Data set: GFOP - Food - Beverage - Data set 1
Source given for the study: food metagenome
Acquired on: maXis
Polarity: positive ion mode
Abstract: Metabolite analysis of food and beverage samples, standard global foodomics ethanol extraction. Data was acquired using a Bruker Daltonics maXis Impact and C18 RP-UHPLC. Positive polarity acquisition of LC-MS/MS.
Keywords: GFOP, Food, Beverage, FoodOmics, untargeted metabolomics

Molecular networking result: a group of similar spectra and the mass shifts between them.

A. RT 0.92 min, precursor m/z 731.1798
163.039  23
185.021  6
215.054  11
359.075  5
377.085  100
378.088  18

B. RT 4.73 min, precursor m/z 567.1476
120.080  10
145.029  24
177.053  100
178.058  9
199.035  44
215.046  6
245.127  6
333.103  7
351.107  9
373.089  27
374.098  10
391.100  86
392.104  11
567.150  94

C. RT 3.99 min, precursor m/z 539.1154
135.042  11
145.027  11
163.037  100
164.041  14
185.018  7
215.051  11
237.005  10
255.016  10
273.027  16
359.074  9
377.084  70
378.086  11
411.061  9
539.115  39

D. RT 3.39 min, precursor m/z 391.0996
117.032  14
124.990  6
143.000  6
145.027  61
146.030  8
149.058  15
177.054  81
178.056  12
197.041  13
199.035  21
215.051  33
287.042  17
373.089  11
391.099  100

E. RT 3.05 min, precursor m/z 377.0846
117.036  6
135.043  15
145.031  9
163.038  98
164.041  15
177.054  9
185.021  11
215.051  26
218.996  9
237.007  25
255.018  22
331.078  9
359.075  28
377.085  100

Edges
E to C: +162.031, +C9H6O3
C to A: +192.064, +C7H12O6
E to D: +14.015, +CH2
D to B: +176.048, +C10H8O3

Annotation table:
C: [M+Na]+ of C25H24O12: Isochlorogenic acid A, O=C(C=Cc1ccc(O)c(O)c1)OC1CC(O)(C(=O)O)CC(OC(=O)C=Cc2ccc(O)c(O)c2)C1O, or an isomer much like it.
E: [M+Na]+ of C16H18O9: Chlorogenic Acid, O=C(C=Cc1ccc(O)c(O)c1)OC1CC(O)(C(=O)O)CC(O)C1O, or an isomer much like it. (p = 0.93)
A: Ion formula C32H36NaO18+; adduct and structure open. Class: Organooxygen compounds.
D: Tentative: 3-O-Feruloylquinic acid (C17H20O9, [M+Na]+), COc1cc(C=CC(=O)OC2CC(O)(C(=O)O)CC(O)C2O)ccc1O, or a close isomer. Alternative with the same formula: 4-Feruloylquinic acid (COc1cc(C=CC(=O)OC2C(O)CC(O)(C(=O)O)CC2O)ccc1O). Belongs to Organooxygen compounds.
B: Level 3: related to the [M+Na]+ ion of Methyl chlorogenate, COC(=O)C1(O)CC(O)C(O)C(OC(=O)C=Cc2ccc(O)c(O)c2)C1, with +C10H8O3 (+176.0473 Da). So [M+Na]+ of C27H28O12. The formula is firmer than the structure.
